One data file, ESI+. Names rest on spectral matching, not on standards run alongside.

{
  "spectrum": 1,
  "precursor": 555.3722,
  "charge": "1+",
  "ms2": {"57.0337": 0.02, "59.0493": [1.00, "C3H7O+"], "60.0809": 0.04, "67.0542": 0.03, "70.0651": 0.06, "79.0542": 0.03, "81.0698": 0.03, "84.0807": 0.04, "85.0282": [0.24, "C4H5O2+"], "86.0962": 0.04, "91.0540": [0.05, "C7H7+"], "93.0698": 0.02, "95.0856": 0.02, "103.0752": [0.08, "C5H11O2+"], "105.0697": [0.05, "C8H9+"], "116.0703": 0.08, "117.0908": [0.04, "C6H13O2+"], "119.0853": 0.03, "120.0805": 0.10, "130.0497": 0.03, "130.0859": 0.03, "131.0701": [0.58, "C6H11O3+"], "133.1010": 0.02, "144.1016": 0.02, "147.0760": 0.02, "263.1391": 0.02, "265.1542": 0.04, "293.1491": 0.02}
}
Ion formula C27H55O11+; adduct and structure open. Estimated probability 0.96. Eluted at 165 s.

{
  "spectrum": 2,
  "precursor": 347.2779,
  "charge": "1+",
  "ms2": {"55.0544": [0.17, "C4H7+"], "67.0542": [0.60, "C5H7+"], "69.0698": [0.27, "C5H9+"], "71.0490": [0.06, "C4H7O+"], "79.0541": [0.18, "C6H7+"], "81.0697": [0.81, "C6H9+"], "83.0853": [0.11, "C6H11+"], "91.0540": [0.09, "C7H7+"], "93.0697": [0.26, "C7H9+"], "95.0853": [0.68, "C7H11+"], "97.1010": [0.08, "C7H13+"], "105.0697": [0.09, "C8H9+"], "107.0852": [0.17, "C8H11+"], "109.1009": [0.35, "C8H13+"], "119.0852": [0.09, "C9H11+"], "121.1009": [0.19, "C9H13+"], "123.1165": [0.15, "C9H15+"], "131.0853": [0.06, "C10H11+"], "133.1008": [0.09, "C10H13+"], "135.1165": [0.12, "C10H15+"], "137.1322": [0.07, "C10H17+"], "145.1008": [0.06, "C11H13+"], "147.1165": [0.10, "C11H15+"], "161.1322": [0.07, "C12H17+"], "243.2104": [0.10, "C18H27+"], "261.2207": [0.27, "C18H29O+ (loss of CH10O4)"], "279.2311": [1.00, "C18H31O2+ (loss of CH8O3)"], "297.2416": [0.15, "C18H33O3+ (loss of CH6O2)"]}
}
Likely formula C19H38O5 ([M+H]+, ion C19H39O5+). Class: Fatty Acyls. Estimated probability 0.98. Eluted at 164 s.
Possible structures for C19H38O5 [M+H]+ (probability): methyl 9,10,18-trihydroxyoctadecanoate, COC(=O)CCCCCCCC(O)C(O)CCCCCCCCO (0.04) | 9,18-dihydroxy-10-methoxyoctadecanoic acid, COC(CCCCCCCCO)C(O)CCCCCCCC(=O)O (0.04) | 10,18-dihydroxy-9-methoxyoctadecanoic acid, COC(CCCCCCCC(=O)O)C(O)CCCCCCCCO (0.04) | none of these (0.88)

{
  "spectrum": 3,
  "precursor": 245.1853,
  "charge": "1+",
  "ms2": {"55.0544": [0.03, "C4H7+"], "69.0698": [0.07, "C5H9+"], "70.0650": [0.04, "C4H8N+"], "72.0807": [0.10, "C4H10N+"], "86.0962": [1.00, "C5H12N+"], "113.0342": 0.03, "120.0805": [0.03, "C8H10N+"], "132.1016": [0.04, "C6H14NO2+"], "146.1172": [0.05, "C7H16NO2+ (loss of C5H9NO)"], "227.1828": 0.04, "245.1857": [0.10, "C12H25N2O3+ precursor"]}
}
[M+H]+, C12H24N2O3, CCC(C)C(NC(=O)C(N)CC(C)C)C(=O)O, H-Leu-Ile-OH [level 2] A positional isomer or stereoisomer could give the same spectrum. (Organic acids and derivatives > Carboxylic acids and derivatives). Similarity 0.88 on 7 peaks. Eluted at 156 s.

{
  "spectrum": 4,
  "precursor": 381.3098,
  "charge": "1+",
  "ms2": {"55.0544": [0.10, "C4H7+"], "57.0700": [0.05, "C4H9+"], "59.0493": [0.20, "C3H7O+"], "67.0542": [0.08, "C5H7+"], "69.0698": [0.23, "C5H9+"], "70.0650": [0.05, "C4H8N+"], "72.0807": [0.49, "C4H10N+"], "79.0541": [0.07, "C6H7+"], "81.0697": [0.10, "C6H9+"], "83.0853": [0.09, "C6H11+"], "91.0540": [0.07, "C7H7+"], "93.0697": [0.09, "C7H9+"], "95.0853": [0.08, "C7H11+"], "105.0697": [0.07, "C8H9+"], "107.0852": [0.05, "C8H11+"], "131.0700": [0.11, "C6H11O3+"], "131.0850": [0.05, "C10H11+"], "135.0801": [0.10, "C9H11O+"], "145.1007": [0.05, "C11H13+"], "147.0437": [0.05, "C9H7O2+"], "151.0751": [0.14, "C9H11O2+"], "163.0750": [0.13, "C10H11O2+"], "247.2051": [0.05, "C17H27O+"], "275.2002": 0.09, "292.2266": [0.10, "C18H30NO2+ (loss of C4H11NO)"], "346.2730": [0.26, "C22H36NO2+ (loss of H2O + NH3)"], "363.2995": [1.00, "C22H39N2O2+ (loss of H2O)"], "381.3106": [0.52, "C22H41N2O3+ precursor"]}
}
Best ion formula, uncertain: C22H41N2O3+. Estimated probability 0.56. Eluted at 160 s.

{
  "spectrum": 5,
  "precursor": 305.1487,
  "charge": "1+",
  "ms2": {"55.0545": 0.03, "67.0542": [0.05, "C5H7+"], "69.0698": [0.05, "C5H9+"], "70.0651": 0.04, "79.0540": 0.02, "81.0697": [0.07, "C6H9+"], "86.0962": [0.56, "C5H12N+"], "91.0540": 0.02, "93.0697": [0.05, "C7H9+"], "95.0489": 0.03, "95.0853": [0.06, "C7H11+"], "105.0696": 0.03, "107.0852": [0.04, "C8H11+"], "109.0646": 0.03, "109.1009": [0.05, "C8H13+"], "119.0853": 0.02, "121.1008": 0.03, "132.1017": 0.02, "146.0597": [1.00, "C9H8NO+"], "149.0957": [0.07, "C10H13O+"], "151.0751": 0.04, "174.0546": [0.10, "C10H8NO2+"], "180.1015": [0.10, "C10H14NO2+"], "189.0903": 0.04, "259.1435": [0.50, "C15H19N2O2+ (loss of CH2O2)"], "287.1378": 0.04, "287.1646": 0.03, "305.1482": [0.03, "C16H21N2O4+ precursor"]}
}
Likely formula C16H20N2O4 ([M+H]+, ion C16H21N2O4+). Class: Carboxylic acids and derivatives. Estimated probability 0.95. Eluted at 149 s.
Possible structures for C16H20N2O4 [M+H]+ (probability): CCC(C)C(NC(=O)CC1C(=O)Nc2ccccc21)C(=O)O (in silico) (0.12) | none of these (0.88)

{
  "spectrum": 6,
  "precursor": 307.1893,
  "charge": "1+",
  "ms2": {"55.0545": 0.03, "67.0542": [0.05, "C5H7+"], "69.0698": 0.02, "81.0697": [0.06, "C6H9+"], "91.0540": 0.02, "93.0697": 0.04, "95.0490": 0.02, "95.0853": [0.11, "C7H11+"], "105.0697": 0.04, "107.0853": 0.03, "109.1009": 0.03, "111.0801": [0.05, "C7H11O+"], "123.0802": [0.10, "C8H11O+"], "123.1166": 0.03, "133.1009": 0.02, "135.0803": 0.03, "151.0751": [1.00, "C9H11O2+"], "151.1095": 0.02, "163.0752": 0.03, "177.0906": [0.05, "C11H13O2+"], "191.1063": [0.16, "C12H15O2+"], "203.1063": [0.05, "C13H15O2+"], "261.1846": 0.03, "271.1687": [0.09, "C18H23O2+ (loss of 2 H2O)"], "289.1791": [0.13, "C18H25O3+ (loss of H2O)"]}
}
Ion formula C18H27O4+; adduct and structure open. Estimated probability 1.00. Eluted at 154 s.

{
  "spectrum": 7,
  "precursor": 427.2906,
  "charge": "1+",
  "ms2": {"55.0544": 0.03, "70.0650": [1.00, "C4H8N+"], "72.0806": [0.45, "C4H10N+"], "84.0442": 0.02, "84.0806": [0.09, "C5H10N+"], "86.0962": [0.53, "C5H12N+"], "110.0710": [0.12, "C5H8N3+"], "116.0703": [0.11, "C5H10NO2+"], "120.0805": 0.02, "129.1019": [0.10, "C6H13N2O+"], "169.1331": [0.05, "C9H17N2O+"], "171.1488": [0.07, "C9H19N2O+"], "185.1645": [0.10, "C10H21N2O+"], "197.1280": 0.03, "199.1438": [0.07, "C10H19N2O2+"], "213.1592": [0.06, "C11H21N2O2+"], "215.1385": [0.42, "C10H19N2O3+"], "229.1541": [0.15, "C11H21N2O3+"], "312.2272": 0.03}
}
Likely formula C21H38N4O5 ([M+H]+, ion C21H39N4O5+). Estimated probability 0.95. Eluted at 139 s.
Possible structures for C21H38N4O5 [M+H]+ (probability): CC(C)CC(NC(=O)C(N)C(C)C)C(=O)N1CCCC1C(=O)NC(C(=O)O)C(C)C (0.15) | CCC(C)C(NC(=O)C(N)C(C)C)C(=O)N1CCCC1C(=O)NC(C(=O)O)C(C)C (in silico) (0.07) | none of these (0.78)

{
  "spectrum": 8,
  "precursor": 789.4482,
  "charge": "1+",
  "ms2": {"69.0698": 0.03, "70.0650": [1.00, "C4H8N+"], "72.0806": [0.31, "C4H10N+"], "86.0962": [0.51, "C5H12N+"], "103.0540": 0.03, "120.0804": [0.70, "C8H10N+"], "139.0864": 0.03, "143.1175": [0.16, "C7H15N2O+"], "157.0967": [0.18, "C7H13N2O2+"], "167.0811": [0.29, "C8H11N2O2+"], "171.1123": [0.08, "C8H15N2O2+"], "173.1280": [0.07, "C8H17N2O2+"], "175.1074": 0.04, "185.0916": [0.25, "C8H13N2O3+"], "185.1644": [0.04, "C10H21N2O+"], "217.1333": [0.05, "C13H17N2O+"], "245.1280": 0.04, "270.1805": 0.03, "280.1648": [0.14, "C14H22N3O3+"], "298.1752": [0.11, "C14H24N3O4+"], "314.1487": [0.06, "C17H20N3O3+"], "318.1805": 0.03, "332.1592": 0.04, "397.2433": 0.08, "472.2753": [0.30, "C21H38N5O7+"], "597.3384": 0.08, "615.3478": [0.05, "C31H47N6O7+"], "619.3428": [0.05, "C30H47N6O8+"]}
}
Likely formula C38H60N8O10 ([M+H]+, ion C38H61N8O10+). Estimated probability 0.96. Eluted at 145 s.

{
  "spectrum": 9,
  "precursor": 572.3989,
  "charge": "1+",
  "ms2": {"57.0337": 0.02, "59.0493": [1.00, "C3H7O+"], "70.0651": 0.04, "86.0961": 0.06, "103.0751": [0.11, "C5H11O2+"], "104.1069": 0.03, "117.0908": [0.06, "C6H13O2+"], "120.0805": 0.03, "131.0700": [0.73, "C6H11O3+"], "136.0756": 0.04, "175.1325": 0.03, "182.0808": 0.04, "184.0733": 0.02, "189.1119": [0.05, "C9H17O4+"], "247.1539": 0.02, "337.2513": 0.03, "518.3282": 0.04, "554.2104": 0.02}
}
Likely formula C27H54O11 ([M+NH4]+, ion C27H58NO11+). Estimated probability 0.95. Eluted at 165 s.
Possible structures for C27H54O11 [M+NH4]+ (probability): CC(O)COC(C)COC(C)COC(C)COC(C)COC(C)COC(C)COC(C)COC(C)C(=O)O (in silico) (0.10) | CC(O)COC(C)COC(C)COC(C)C(=O)OC(C)COC(C)COC(C)COC(C)COC(C)CO (0.08) | CC(O)COC(C)COC(C)COC(C)COC(C)COC(C)COC(C)COC(C)COCCC(=O)O (0.07) | none of these (0.75)

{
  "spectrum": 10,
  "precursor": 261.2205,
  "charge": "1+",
  "ms2": {"55.0544": [0.08, "C4H7+"], "67.0542": [0.27, "C5H7+"], "69.0698": [0.08, "C5H9+"], "79.0541": [0.25, "C6H7+"], "81.0697": [0.32, "C6H9+"], "83.0853": [0.04, "C6H11+"], "91.0540": [0.20, "C7H7+"], "93.0697": [0.34, "C7H9+"], "95.0853": [0.25, "C7H11+"], "105.0697": [0.17, "C8H9+"], "107.0853": [0.21, "C8H11+"], "109.1010": [0.10, "C8H13+"], "117.0695": [0.05, "C9H9+"], "119.0853": [0.15, "C9H11+"], "121.1009": [0.35, "C9H13+"], "131.0853": [0.13, "C10H11+"], "133.1009": [0.16, "C10H13+"], "135.1165": [0.21, "C10H15+"], "145.1008": [0.12, "C11H13+"], "147.1165": [0.16, "C11H15+"], "149.1322": [0.08, "C11H17+"], "159.1165": [0.08, "C12H15+"], "161.1321": [0.14, "C12H17+"], "173.1322": [0.07, "C13H17+ (loss of C5H12O)"], "175.1478": [0.04, "C13H19+ (loss of C5H10O)"], "187.1478": [0.05, "C14H19+ (loss of C4H10O)"], "243.2102": [0.24, "C18H27+ (loss of H2O)"], "261.2206": [1.00, "C18H29O+ precursor"]}
}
Ion formula C18H29O+; adduct and structure open. Estimated probability 1.00. Eluted at 167 s.

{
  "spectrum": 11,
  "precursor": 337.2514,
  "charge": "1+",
  "ms2": {"67.0541": [0.06, "C5H7+"], "81.0696": [0.10, "C6H9+"], "93.0696": [0.07, "C7H9+"], "95.0852": [0.08, "C7H11+"], "105.0695": [0.08, "C8H9+"], "107.0852": [0.05, "C8H11+"], "119.0851": [0.06, "C9H11+"], "131.0851": [0.05, "C10H11+"], "143.0851": [0.07, "C11H11+"], "145.1007": [0.07, "C11H13+"], "155.0849": [0.05, "C12H11+"], "157.1006": [0.08, "C12H13+"], "159.1163": [0.11, "C12H15+"], "169.1005": [0.06, "C13H13+"], "171.1163": [0.08, "C13H15+"], "173.1319": [0.05, "C13H17+"], "183.1163": [0.11, "C14H15+"], "185.1319": [0.06, "C14H17+"], "197.1318": [0.05, "C15H17+"], "199.1475": [0.06, "C15H19+"], "209.1318": [0.50, "C16H17+"], "211.1475": [0.06, "C16H19+"], "223.1473": [0.07, "C17H19+"], "225.1629": [0.05, "C17H21+"], "227.1423": [0.20, "C16H19O+"], "293.2253": [0.05, "C22H29+ (loss of C2H4O)"], "319.2409": [0.33, "C24H31+ (loss of H2O)"], "337.2513": [1.00, "C24H33O+ precursor"]}
}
Best ion formula, uncertain: C24H33O+. Estimated probability 0.84. Eluted at 159 s.

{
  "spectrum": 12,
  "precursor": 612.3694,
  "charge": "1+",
  "ms2": {"70.0650": [1.00, "C4H8N+"], "72.0806": [0.17, "C4H10N+"], "85.0394": [0.14, "C3H5N2O+"], "86.0962": [0.85, "C5H12N+"], "87.0550": [0.09, "C3H7N2O+"], "98.0234": [0.06, "C4H4NO2+"], "98.0597": 0.02, "99.0550": [0.05, "C4H7N2O+"], "110.0710": [0.09, "C5H8N3+"], "115.0497": 0.02, "120.0805": 0.03, "127.0499": [0.15, "C5H7N2O2+"], "143.1175": 0.02, "144.0764": [0.25, "C5H10N3O2+"], "172.0712": [0.38, "C6H10N3O3+"], "180.1127": [0.15, "C9H14N3O+"], "183.1489": 0.03, "226.1181": [0.14, "C10H16N3O3+"], "229.1541": [0.61, "C11H21N2O3+"], "257.1601": [0.08, "C11H21N4O3+"], "267.1443": 0.04, "268.1285": [0.09, "C12H18N3O4+"], "285.1550": [0.71, "C12H21N4O4+"], "328.2220": [0.07, "C16H30N3O4+"], "356.2282": 0.03, "384.2230": [0.32, "C17H30N5O5+"]}
}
Likely formula C28H49N7O8 ([M+H]+, ion C28H50N7O8+). Estimated probability 0.99. Eluted at 144 s.

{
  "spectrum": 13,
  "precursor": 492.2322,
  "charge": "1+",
  "ms2": {"69.0699": 0.03, "70.0651": [0.27, "C4H8N+"], "72.0807": 0.03, "74.0600": 0.02, "81.0697": 0.02, "86.0962": [0.13, "C5H12N+"], "91.0538": 0.02, "93.0698": 0.04, "95.0853": 0.02, "103.0539": 0.04, "107.0853": 0.02, "116.0704": [0.46, "C5H10NO2+"], "120.0805": [1.00, "C8H10N+"], "126.0216": 0.06, "184.0963": 0.03, "263.1399": 0.03, "316.0888": 0.04, "474.2486": 0.03}
}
Likely formula C24H33N3O8 ([M+H]+, ion C24H34N3O8+). Class: Carboxylic acids and derivatives. Estimated probability 0.97. Eluted at 151 s.

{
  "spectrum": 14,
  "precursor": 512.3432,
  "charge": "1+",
  "ms2": {"69.0699": 0.03, "70.0650": [1.00, "C4H8N+"], "72.0807": 0.04, "75.0553": 0.03, "86.0962": [0.62, "C5H12N+"], "95.0853": 0.02, "116.0703": 0.04, "119.0852": 0.02, "126.0217": 0.10, "143.1176": [0.15, "C7H15N2O+"], "157.1011": 0.02, "171.1125": [0.06, "C8H15N2O2+"], "183.1487": [0.05, "C10H19N2O+"], "209.1320": [0.19, "C16H17+"], "211.1441": 0.03, "227.1426": 0.02, "229.1542": [0.68, "C11H21N2O3+"], "284.1961": [0.08, "C14H26N3O3+"], "315.2107": 0.02, "333.2203": 0.07, "342.2376": [0.06, "C17H32N3O4+"], "351.2309": 0.08, "476.2458": 0.08, "494.2571": 0.04}
}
Likely formula C25H45N5O6 ([M+H]+, ion C25H46N5O6+). Estimated probability 0.94. Eluted at 146 s.

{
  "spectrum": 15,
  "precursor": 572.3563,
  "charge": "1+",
  "ms2": {"70.0650": 0.22, "81.0696": [0.17, "C6H9+"], "86.0962": 0.18, "91.0539": [0.21, "C7H7+ benzyl/tropylium"], "93.0697": 0.15, "95.0853": [0.18, "C7H11+"], "105.0696": [0.20, "C8H9+"], "107.0852": [0.16, "C8H11+"], "119.0489": [0.19, "C8H7O+"], "119.0852": [0.17, "C9H11+"], "120.0805": 0.21, "123.0437": [0.24, "C7H7O2+"], "131.0851": [0.13, "C10H11+"], "133.1009": [0.13, "C10H13+"], "136.0754": [0.94, "C8H10NO+ tyrosine immonium"], "143.0852": [0.12, "C11H11+"], "145.1008": [0.13, "C11H13+"], "157.1007": [0.15, "C12H13+"], "159.1163": [0.15, "C12H15+"], "165.0542": [0.54, "C9H9O3+"], "171.1165": [0.14, "C13H15+"], "182.0807": [0.81, "C9H12NO3+"], "209.1320": [0.33, "C16H17+"], "213.1632": [0.15, "C16H21+"], "227.1427": [0.15, "C16H19O+"], "319.2411": [0.32, "C24H31+"], "337.2516": [0.75, "C24H33O+"], "518.3253": [1.00, "C33H44NO4+ (loss of 3 H2O)"]}
}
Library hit: Tyr-CA; C33H49NO7; [M+H]+; CC(CCC(=O)NC(Cc1ccc(O)cc1)C(=O)O)C1CCC2C3C(O)CC4CC(O)CCC4(C)C3CC(O)C12C. Regioisomers cannot be ruled out by MS2. Eluted at 159 s.

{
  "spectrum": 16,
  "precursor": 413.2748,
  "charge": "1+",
  "ms2": {"70.0650": [1.00, "C4H8N+"], "72.0807": [0.10, "C4H10N+"], "84.0442": 0.03, "84.0806": 0.03, "86.0962": [0.48, "C5H12N+"], "110.0710": [0.08, "C5H8N3+"], "116.0703": [0.08, "C5H10NO2+"], "120.0806": 0.04, "127.0863": 0.02, "157.1332": [0.09, "C8H17N2O+"], "183.1487": 0.02, "185.1281": [0.06, "C9H17N2O2+"], "187.1073": [0.04, "C8H15N2O3+"], "229.1542": [0.49, "C11H21N2O3+"], "298.2115": 0.02}
}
Likely formula C20H36N4O5 ([M+H]+, ion C20H37N4O5+). Estimated probability 0.98. Eluted at 143 s.

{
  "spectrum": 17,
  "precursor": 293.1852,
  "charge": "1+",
  "ms2": {"69.0698": 0.02, "70.0650": 0.02, "81.0697": 0.02, "86.0962": [0.22, "C5H12N+"], "91.0539": 0.02, "93.0696": 0.03, "95.0489": 0.02, "103.0539": 0.04, "120.0805": [1.00, "C8H10N+"], "146.1172": [0.14, "C7H16NO2+"], "151.1113": 0.03, "180.1014": [0.21, "C10H14NO2+"], "233.1644": 0.02, "275.1998": 0.02, "293.1847": [0.05, "C16H25N2O3+ precursor"]}
}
Likely formula C16H24N2O3 ([M+H]+, ion C16H25N2O3+). Class: Carboxylic acids and derivatives. Estimated probability 0.97. Eluted at 146 s.
Possible structures for C16H24N2O3 [M+H]+ (probability): COC(=O)C(CC(C)C)NC(=O)C(N)Cc1ccccc1 (0.46) | COC(=O)C(Cc1ccccc1)NC(=O)C(N)CC(C)C (0.07) | CCC(C)C(NC(=O)C(N)Cc1ccccc1)C(=O)OC (in silico) (0.03) | none of these (0.44)

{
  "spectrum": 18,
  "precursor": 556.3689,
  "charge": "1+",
  "ms2": {"56.0496": 0.02, "69.0698": 0.04, "70.0650": [1.00, "C4H8N+"], "72.0806": [0.05, "C4H10N+"], "74.0599": [0.06, "C3H8NO+"], "84.0442": 0.02, "86.0962": [0.39, "C5H12N+"], "101.0707": [0.07, "C4H9N2O+"], "110.0710": 0.02, "142.1223": 0.04, "183.1487": 0.02, "187.1437": [0.35, "C9H19N2O2+"], "215.1385": [0.21, "C10H19N2O3+"], "229.1540": [0.81, "C11H21N2O3+"], "328.2224": [0.04, "C16H30N3O4+"], "342.2376": [0.05, "C17H32N3O4+"]}
}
Likely formula C27H49N5O7 ([M+H]+, ion C27H50N5O7+). Class: Polypeptides. Estimated probability 0.99. Eluted at 145 s.

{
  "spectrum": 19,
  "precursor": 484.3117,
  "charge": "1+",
  "ms2": {"55.0544": 0.02, "70.0650": [1.00, "C4H8N+"], "72.0806": [0.30, "C4H10N+"], "84.0442": 0.03, "84.0806": 0.04, "86.0962": [0.41, "C5H12N+"], "110.0710": [0.16, "C5H8N3+"], "116.0704": 0.03, "120.0804": 0.03, "129.1019": [0.05, "C6H13N2O+"], "143.1175": [0.06, "C7H15N2O+"], "155.0812": 0.02, "169.1331": 0.02, "171.1124": 0.02, "173.1280": 0.02, "199.1800": 0.03, "201.1229": 0.03, "215.1385": [0.37, "C10H19N2O3+"], "229.1540": [0.23, "C11H21N2O3+"], "270.1805": 0.02}
}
Ion formula C23H42N5O6+; adduct and structure open. Estimated probability 0.98. Eluted at 142 s.

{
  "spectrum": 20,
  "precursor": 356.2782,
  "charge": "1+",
  "ms2": {"55.0544": [0.06, "C4H7+"], "60.0445": [0.20, "C2H6NO+"], "67.0542": [0.16, "C5H7+"], "69.0698": [0.05, "C5H9+"], "71.0491": [0.02, "C4H7O+"], "79.0541": [0.06, "C6H7+"], "81.0697": [0.24, "C6H9+"], "83.0854": [0.04, "C6H11+"], "91.0540": [0.04, "C7H7+"], "93.0697": [0.07, "C7H9+"], "95.0853": [0.20, "C7H11+"], "105.0697": [0.04, "C8H9+"], "107.0853": [0.05, "C8H11+"], "109.1009": [0.09, "C8H13+"], "119.0852": [0.05, "C9H11+"], "121.1009": [0.05, "C9H13+"], "123.1166": [0.03, "C9H15+"], "133.1010": [0.04, "C10H13+"], "135.1165": [0.03, "C10H15+"], "145.1009": [0.03, "C11H13+"], "147.1164": [0.03, "C11H15+"], "154.1222": [0.03, "C9H16NO+"], "158.1536": [0.04, "C9H20NO+"], "159.1164": [0.03, "C12H15+"], "172.1331": [0.02, "C9H18NO2+"], "296.2576": [0.06, "C18H34NO2+ (loss of C2H4O2)"], "314.2680": [0.09, "C18H36NO3+ (loss of C2H2O)"], "356.2777": [1.00, "C20H38NO4+ precursor"]}
}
Ion formula C20H38NO4+; adduct and structure open. Estimated probability 1.00. Eluted at 167 s.

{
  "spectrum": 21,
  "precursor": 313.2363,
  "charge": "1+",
  "ms2": {"55.0544": [0.49, "C4H7+"], "67.0542": [1.00, "C5H7+"], "69.0698": [0.33, "C5H9+"], "71.0490": 0.17, "79.0541": 0.51, "81.0697": [0.78, "C6H9+"], "83.0853": [0.27, "C6H11+"], "85.0646": 0.17, "91.0540": 0.32, "93.0697": [0.65, "C7H9+"], "95.0853": [0.69, "C7H11+"], "97.0646": 0.12, "97.1010": 0.30, "105.0697": [0.22, "C8H9+"], "107.0853": [0.55, "C8H11+"], "109.1009": [0.44, "C8H13+"], "119.0853": 0.19, "120.0806": 0.13, "121.1009": [0.61, "C9H13+"], "125.0958": 0.19, "131.0852": [0.14, "C10H11+"], "133.1009": [0.25, "C10H13+"], "135.1165": [0.54, "C10H15+"], "147.1165": [0.17, "C11H15+"], "149.1324": [0.17, "C11H17+"], "259.2051": 0.32, "277.2155": 0.85, "295.2257": 0.38}
}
Level 3: C18H32O4 | [M+H]+ | FA 18:2;O2 or isomer. Only the carbons, unsaturation and extra oxygens of the chain are known. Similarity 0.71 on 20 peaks. Eluted at 154 s.

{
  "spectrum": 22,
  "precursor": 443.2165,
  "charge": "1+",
  "ms2": {"70.0650": [0.12, "C4H8N+"], "72.0806": [0.15, "C4H10N+"], "86.0962": [0.08, "C5H12N+"], "89.0383": [0.07, "C7H5+"], "117.0331": [0.24, "C8H5O+"], "118.0365": 0.04, "137.0593": [0.09, "C8H9O2+"], "145.0280": [0.64, "C9H5O2+"], "146.0314": 0.11, "147.0334": 0.04, "149.0593": [0.08, "C9H9O2+"], "177.0542": [1.00, "C10H9O3+"], "178.0575": 0.19, "179.0587": 0.10, "186.0545": 0.03, "215.1383": 0.02, "229.1543": [0.04, "C11H21N2O3+"], "250.1433": [0.10, "C14H20NO3+"], "265.1538": [0.04, "C14H21N2O3+"], "266.1573": 0.06, "267.1699": [0.34, "C14H23N2O3+"], "293.1484": 0.03, "443.2136": [0.09, "C24H31N2O6+ precursor"]}
}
Ion formula C24H31N2O6+; adduct and structure open. Class: Cinnamic acids and derivatives. Estimated probability 0.95. Eluted at 146 s.

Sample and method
Organism: Mus musculus
Instrument: Q Exactive
Preparation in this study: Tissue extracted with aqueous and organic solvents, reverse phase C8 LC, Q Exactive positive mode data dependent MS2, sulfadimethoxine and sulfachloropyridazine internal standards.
Material: small intestine contents
Time: 89 days post infection
Treatment: uninfected control
Method: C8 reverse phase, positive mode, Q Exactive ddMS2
Title: Mice GIMap Small-Intestine Positive
